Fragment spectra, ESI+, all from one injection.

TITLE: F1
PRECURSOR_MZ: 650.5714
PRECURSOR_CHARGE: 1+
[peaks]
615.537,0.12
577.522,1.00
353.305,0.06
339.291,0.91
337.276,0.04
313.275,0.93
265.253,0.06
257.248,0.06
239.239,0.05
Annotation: Likely formula C40H72O5 ([M+NH4]+, ion C40H76NO5+). Class: Glycerolipids. Confidence 0.95. Eluted at 476 s.
Assigned peaks: m/z 239.239 C16H31O+; m/z 257.248 C16H33O2+; m/z 265.253 C18H33O+; m/z 313.275 C19H37O3+; m/z 339.291 C21H39O3+; m/z 353.305 C22H41O3+; m/z 577.522 C37H69O4+ (C3H7NO lost); m/z 615.537 C40H71O4+ (H2O + NH3 lost)

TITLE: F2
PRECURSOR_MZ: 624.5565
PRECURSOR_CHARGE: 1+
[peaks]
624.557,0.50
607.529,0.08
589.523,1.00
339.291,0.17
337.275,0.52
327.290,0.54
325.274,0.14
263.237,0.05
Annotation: DG 17:0_18:2, C38H70O5, [M+NH4]+; diacylglycerol by its class-specific fragments. Eluted at 469 s.
Assigned peaks: m/z 263.237 C18H31O+; m/z 325.274 C20H37O3+; m/z 327.290 C20H39O3+; m/z 337.275 C21H37O3+; m/z 339.291 C21H39O3+; m/z 589.523 C38H69O4+ (H2O + NH3 lost); m/z 607.529 C38H71O5+ (NH3 lost); m/z 624.557 C38H74NO5+ precursor

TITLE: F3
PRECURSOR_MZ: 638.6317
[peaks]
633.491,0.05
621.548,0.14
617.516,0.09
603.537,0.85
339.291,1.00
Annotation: Unknown. Eluted at 478 s.

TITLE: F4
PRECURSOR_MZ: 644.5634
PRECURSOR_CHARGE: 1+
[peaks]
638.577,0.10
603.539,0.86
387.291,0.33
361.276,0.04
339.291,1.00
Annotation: Precursor ion composition C41H74NO4+; no structure assigned. Eluted at 478 s.
Assigned peaks: m/z 339.291 C21H39O3+; m/z 361.276 C23H37O3+; m/z 387.291 C25H39O3+; m/z 603.539 C39H71O4+ (C2H3N lost)

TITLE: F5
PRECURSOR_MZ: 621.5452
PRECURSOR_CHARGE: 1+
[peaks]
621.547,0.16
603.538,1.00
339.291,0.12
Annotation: Likely formula C39H72O5 ([M+H]+, ion C39H73O5+). Class: Glycerolipids. Confidence 0.98. Eluted at 482 s.
Assigned peaks: m/z 339.291 C21H39O3+; m/z 603.538 C39H71O4+ (H2O lost); m/z 621.547 C39H73O5+ precursor

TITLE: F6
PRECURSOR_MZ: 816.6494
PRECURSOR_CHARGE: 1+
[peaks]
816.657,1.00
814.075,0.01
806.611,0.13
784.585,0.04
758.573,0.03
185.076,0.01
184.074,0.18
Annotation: Fragments are those of a phosphatidylcholine. Mass fits PC 38:1, C46H90NO8P, as [M+H]+. Eluted at 474 s.
Assigned peaks: m/z 758.573 C42H81NO8P+ (C4H10 lost); m/z 816.657 C46H91NO8P+ precursor

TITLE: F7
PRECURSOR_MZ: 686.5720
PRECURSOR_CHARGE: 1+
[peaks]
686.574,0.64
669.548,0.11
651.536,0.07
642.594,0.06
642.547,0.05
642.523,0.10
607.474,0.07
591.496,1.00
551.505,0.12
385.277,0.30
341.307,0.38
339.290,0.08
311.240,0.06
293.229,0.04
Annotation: Lipid: DG 18:0_22:6 (C43H72O5, [M+NH4]+). Eluted at 473 s.
Assigned peaks: m/z 339.290 C21H39O3+; m/z 341.307 C21H41O3+; m/z 385.277 C25H37O3+; m/z 551.505 C35H67O4+; m/z 591.496 C37H67O5+ (C6H9N lost); m/z 642.523 C41H70O5+•; m/z 642.547 C41H72NO4+ (C2H4O lost); m/z 651.536 C43H71O4+ (H2O + NH3 lost); m/z 669.548 C43H73O5+ (NH3 lost); m/z 686.574 C43H76NO5+ precursor

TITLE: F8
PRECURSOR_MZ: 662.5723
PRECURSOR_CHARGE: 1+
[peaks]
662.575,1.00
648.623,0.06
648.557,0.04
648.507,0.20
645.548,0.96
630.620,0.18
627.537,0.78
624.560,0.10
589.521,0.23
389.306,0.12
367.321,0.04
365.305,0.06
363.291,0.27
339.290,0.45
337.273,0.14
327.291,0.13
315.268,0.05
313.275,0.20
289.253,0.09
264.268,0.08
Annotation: Fragments are those of a diacylglycerol. Mass fits DG 38:4, C41H72O5, as [M+NH4]+. Sum composition; the individual chains are not resolved. Eluted at 470 s.
Assigned peaks: m/z 264.268 C18H34N+; m/z 289.253 C20H33O+; m/z 313.275 C19H37O3+; m/z 315.268 C22H35O+; m/z 327.291 C20H39O3+; m/z 337.273 C21H37O3+; m/z 339.290 C21H39O3+; m/z 363.291 C23H39O3+; m/z 365.305 C23H41O3+; m/z 367.321 C23H43O3+; m/z 389.306 C25H41O3+; m/z 589.521 C38H69O4+ (C3H7NO lost); m/z 624.560 C38H74NO5+ (C3H2 lost); m/z 627.537 C41H71O4+ (H2O + NH3 lost); m/z 645.548 C41H73O5+ (NH3 lost); m/z 648.557 C40H74NO5+ (CH2 lost); m/z 662.575 C41H76NO5+ precursor

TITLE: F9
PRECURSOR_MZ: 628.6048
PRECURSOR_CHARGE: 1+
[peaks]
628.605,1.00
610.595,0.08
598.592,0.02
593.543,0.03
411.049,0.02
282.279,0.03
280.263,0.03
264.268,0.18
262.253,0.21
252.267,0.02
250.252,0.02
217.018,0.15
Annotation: Composition C42H78NO2+; not identified further. Confidence 0.99. Eluted at 487 s.
Assigned peaks: m/z 250.252 C17H32N+; m/z 262.253 C18H32N+; m/z 264.268 C18H34N+; m/z 280.263 C18H34NO+; m/z 282.279 C18H36NO+; m/z 598.592 C41H76NO+ (CH2O lost); m/z 610.595 C42H76NO+ (H2O lost); m/z 628.605 C42H78NO2+ precursor

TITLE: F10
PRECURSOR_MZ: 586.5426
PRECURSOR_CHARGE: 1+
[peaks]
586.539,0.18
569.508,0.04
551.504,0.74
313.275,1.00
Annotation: Fragments are those of a diacylglycerol. Mass fits DG 16:0_16:0, C35H68O5, as [M+NH4]+. Branching and the place of the chain on the backbone are not determined. Eluted at 467 s.
Assigned peaks: m/z 313.275 C19H37O3+; m/z 551.504 C35H67O4+ (H2O + NH3 lost); m/z 586.539 C35H72NO5+ precursor

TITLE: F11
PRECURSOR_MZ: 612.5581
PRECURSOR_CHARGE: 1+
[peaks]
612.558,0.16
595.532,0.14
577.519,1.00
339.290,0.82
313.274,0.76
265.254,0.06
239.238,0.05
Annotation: Head-group and chain ions give diacylglycerol: DG 16:0_18:1, C37H70O5, [M+NH4]+. Chain lengths come from the fragments; sn-positions and double-bond positions are open. Eluted at 475 s.
Assigned peaks: m/z 239.238 C16H31O+; m/z 265.254 C18H33O+; m/z 313.274 C19H37O3+; m/z 339.290 C21H39O3+; m/z 577.519 C37H69O4+ (H2O + NH3 lost); m/z 595.532 C37H71O5+ (NH3 lost); m/z 612.558 C37H74NO5+ precursor

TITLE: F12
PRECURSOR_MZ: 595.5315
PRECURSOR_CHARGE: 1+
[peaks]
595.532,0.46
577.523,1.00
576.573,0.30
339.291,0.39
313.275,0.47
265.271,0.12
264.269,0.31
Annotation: Ion formula probably C37H71O5+. Eluted at 475 s.
Assigned peaks: m/z 313.275 C19H37O3+; m/z 339.291 C21H39O3+; m/z 577.523 C37H69O4+ (H2O lost); m/z 595.532 C37H71O5+ precursor

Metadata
Source: Rattus norvegicus
Preparation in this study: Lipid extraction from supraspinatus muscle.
Sample: health: rotator cuff tear; material: supraspinatus muscle; time: 30 days after surgery; setting: right shoulder
Dataset: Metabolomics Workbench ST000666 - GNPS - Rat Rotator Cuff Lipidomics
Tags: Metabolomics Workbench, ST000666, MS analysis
